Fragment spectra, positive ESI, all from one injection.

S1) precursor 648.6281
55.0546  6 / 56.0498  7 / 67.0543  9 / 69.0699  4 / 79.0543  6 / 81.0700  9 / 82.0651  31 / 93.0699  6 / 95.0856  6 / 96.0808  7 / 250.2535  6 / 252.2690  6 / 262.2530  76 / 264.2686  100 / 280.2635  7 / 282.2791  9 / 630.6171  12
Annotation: Lipid: Cer 42:2;O2 (C42H81NO3, [M+H]+). RT 5.5 min.
Fragment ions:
- m/z 630.6171 C42H80NO2+ loss of H2O
- m/z 282.2791 C18H36NO+
- m/z 280.2635 C18H34NO+
- m/z 264.2686 C18H34N+
- m/z 262.2530 C18H32N+
- m/z 252.2690 C17H34N+
- m/z 250.2535 C17H32N+
- m/z 96.0808 C6H10N+
- m/z 95.0856 C7H11+
- m/z 93.0699 C7H9+
- m/z 82.0651 C5H8N+
- m/z 81.0700 C6H9+
- m/z 79.0543 C6H7+
- m/z 69.0699 C5H9+
- m/z 67.0543 C5H7+
- m/z 56.0498 C3H6N+
- m/z 55.0546 C4H7+

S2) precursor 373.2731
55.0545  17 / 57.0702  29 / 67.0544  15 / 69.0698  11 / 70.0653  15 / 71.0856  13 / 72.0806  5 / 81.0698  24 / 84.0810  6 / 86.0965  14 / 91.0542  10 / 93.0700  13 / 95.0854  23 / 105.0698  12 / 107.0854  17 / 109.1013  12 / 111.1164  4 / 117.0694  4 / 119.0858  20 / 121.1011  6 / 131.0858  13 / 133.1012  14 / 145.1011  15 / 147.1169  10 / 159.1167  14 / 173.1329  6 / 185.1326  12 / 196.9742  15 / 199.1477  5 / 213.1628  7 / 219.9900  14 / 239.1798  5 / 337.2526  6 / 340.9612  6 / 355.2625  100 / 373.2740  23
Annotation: Formula only (level 4): ion C24H37O3+; adduct uncertain. RT 5.8 min.
Fragment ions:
- m/z 373.2740 C24H37O3+ (precursor)
- m/z 355.2625 C24H35O2+ loss of H2O
- m/z 337.2526 C24H33O+ loss of 2 H2O
- m/z 239.1798 C18H23+ loss of C6H14O3
- m/z 213.1628 C16H21+ loss of C8H16O3
- m/z 199.1477 C15H19+ loss of C9H18O3
- m/z 185.1326 C14H17+ loss of C10H20O3
- m/z 173.1329 C13H17+
- m/z 159.1167 C12H15+
- m/z 147.1169 C11H15+
- m/z 145.1011 C11H13+
- m/z 133.1012 C10H13+
- m/z 131.0858 C10H11+
- m/z 121.1011 C9H13+
- m/z 119.0858 C9H11+
- m/z 117.0694 C9H9+
- m/z 111.1164 C8H15+
- m/z 109.1013 C8H13+
- m/z 107.0854 C8H11+
- m/z 105.0698 C8H9+
- m/z 95.0854 C7H11+
- m/z 93.0700 C7H9+
- m/z 91.0542 C7H7+
- m/z 81.0698 C6H9+
- m/z 71.0856 C5H11+
- m/z 69.0698 C5H9+
- m/z 67.0544 C5H7+
- m/z 57.0702 C4H9+
- m/z 55.0545 C4H7+

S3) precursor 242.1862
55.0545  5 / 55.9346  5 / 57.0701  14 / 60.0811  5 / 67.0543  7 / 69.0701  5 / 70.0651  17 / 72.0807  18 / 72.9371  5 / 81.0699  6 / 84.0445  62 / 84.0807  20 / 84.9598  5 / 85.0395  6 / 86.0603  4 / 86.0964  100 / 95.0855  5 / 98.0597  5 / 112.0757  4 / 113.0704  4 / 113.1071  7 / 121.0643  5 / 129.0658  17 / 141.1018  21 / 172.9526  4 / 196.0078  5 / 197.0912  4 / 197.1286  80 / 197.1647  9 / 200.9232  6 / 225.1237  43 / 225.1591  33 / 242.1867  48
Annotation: Composition C12H24N3O2+; not identified further. Likely class: Carboximidic acids and derivatives. Estimated probability 0.94. RT 7.2 min.
Fragment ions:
- m/z 242.1867 C12H24N3O2+ (precursor)
- m/z 225.1591 C12H21N2O2+ loss of NH3
- m/z 197.1647 C11H21N2O+ loss of CH3NO
- m/z 197.1286 C10H17N2O2+ loss of C2H7N
- m/z 141.1018 C7H13N2O+ loss of C5H11NO
- m/z 129.0658 C5H9N2O2+ loss of C7H15N
- m/z 121.0643 C8H9O+ loss of C4H15N3O
- m/z 113.1071 C6H13N2+ loss of C6H11NO2
- m/z 113.0704 C5H9N2O+ loss of C7H15NO
- m/z 112.0757 C6H10NO+ loss of C6H14N2O
- m/z 98.0597 C5H8NO+ loss of C7H16N2O
- m/z 95.0855 C7H11+ loss of C5H13N3O2
- m/z 86.0964 C5H12N+ loss of C7H12N2O2
- m/z 86.0603 C4H8NO+ loss of C8H16N2O
- m/z 85.0395 C3H5N2O+ loss of C9H19NO
- m/z 84.0807 C5H10N+ loss of C7H14N2O2
- m/z 84.0445 C4H6NO+ loss of C8H18N2O
- m/z 81.0699 C6H9+ loss of C6H15N3O2
- m/z 72.0807 C4H10N+ loss of C8H14N2O2
- m/z 70.0651 C4H8N+ loss of C8H16N2O2
- m/z 69.0701 C5H9+ loss of C7H15N3O2
- m/z 67.0543 C5H7+ loss of C7H17N3O2
- m/z 60.0811 C3H10N+ loss of C9H14N2O2
- m/z 57.0701 C4H9+ loss of C8H15N3O2
- m/z 55.0545 C4H7+ loss of C8H17N3O2
Possible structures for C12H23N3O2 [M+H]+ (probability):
- 3-(4-aminobutyl)-6-(2-methylpropyl)piperazine-2,5-dione, CC(C)CC1NC(=O)C(CCCCN)NC1=O: 24%
- 3-(4-aminobutyl)-6-[(2S)-butan-2-yl]piperazine-2,5-dione, CCC(C)C1NC(=O)C(CCCCN)NC1=O (in silico): 4%
- other: 72%

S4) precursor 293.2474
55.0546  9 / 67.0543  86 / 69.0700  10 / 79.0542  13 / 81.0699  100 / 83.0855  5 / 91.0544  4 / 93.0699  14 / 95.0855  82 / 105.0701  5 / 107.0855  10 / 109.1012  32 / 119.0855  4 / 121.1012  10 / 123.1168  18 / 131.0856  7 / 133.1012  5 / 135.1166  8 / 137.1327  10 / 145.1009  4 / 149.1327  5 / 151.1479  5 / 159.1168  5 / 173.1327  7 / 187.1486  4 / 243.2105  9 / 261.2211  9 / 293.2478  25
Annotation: Composition C19H33O2+; not identified further. Likely class: Fatty Acyls. Estimated probability 1.00. RT 4.7 min.
Fragment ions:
- m/z 293.2478 C19H33O2+ (precursor)
- m/z 261.2211 C18H29O+ loss of CH4O
- m/z 243.2105 C18H27+ loss of CH6O2
- m/z 159.1168 C12H15+ loss of C7H18O2
- m/z 151.1479 C11H19+ loss of C8H14O2
- m/z 149.1327 C11H17+ loss of C8H16O2
- m/z 145.1009 C11H13+ loss of C8H20O2
- m/z 137.1327 C10H17+ loss of C9H16O2
- m/z 135.1166 C10H15+ loss of C9H18O2
- m/z 133.1012 C10H13+ loss of C9H20O2
- m/z 131.0856 C10H11+ loss of C9H22O2
- m/z 123.1168 C9H15+ loss of C10H18O2
- m/z 121.1012 C9H13+ loss of C10H20O2
- m/z 119.0855 C9H11+ loss of C10H22O2
- m/z 109.1012 C8H13+ loss of C11H20O2
- m/z 107.0855 C8H11+ loss of C11H22O2
- m/z 105.0701 C8H9+ loss of C11H24O2
- m/z 95.0855 C7H11+ loss of C12H22O2
- m/z 93.0699 C7H9+
- m/z 91.0544 C7H7+
- m/z 83.0855 C6H11+
- m/z 81.0699 C6H9+
- m/z 79.0542 C6H7+
- m/z 69.0700 C5H9+
- m/z 67.0543 C5H7+
- m/z 55.0546 C4H7+

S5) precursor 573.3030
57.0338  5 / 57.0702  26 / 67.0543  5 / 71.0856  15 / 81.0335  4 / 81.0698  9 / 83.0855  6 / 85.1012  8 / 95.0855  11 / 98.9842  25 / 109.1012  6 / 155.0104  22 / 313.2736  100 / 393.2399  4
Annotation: [M+H]+ of LPI 16:0, C25H49O12P. Estimated probability 0.97. RT 5.6 min.
Fragment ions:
- m/z 393.2399 C19H38O6P+ loss of C6H12O6
- m/z 313.2736 C19H37O3+
- m/z 155.0104 C3H8O5P+
- m/z 109.1012 C8H13+
- m/z 98.9842 H4O4P+
- m/z 95.0855 C7H11+
- m/z 85.1012 C6H13+
- m/z 83.0855 C6H11+
- m/z 81.0698 C6H9+
- m/z 81.0335 C5H5O+
- m/z 71.0856 C5H11+
- m/z 67.0543 C5H7+
- m/z 57.0702 C4H9+
- m/z 57.0338 C3H5O+

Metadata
Species: Mus musculus
Mass spectrometer: Q Exactive
Preparation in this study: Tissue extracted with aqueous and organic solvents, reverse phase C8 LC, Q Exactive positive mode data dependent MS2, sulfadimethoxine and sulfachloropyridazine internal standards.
Sample: material: small intestine tissue; distance from anus: 50 cm; method: C8 reverse phase, positive mode, Q Exactive ddMS2; treatment: Trypanosoma cruzi infection; time: 12 days post infection; setting: duodenum; health: Chagas disease
Title: Mice GIMap Small-Intestine Positive
Accession: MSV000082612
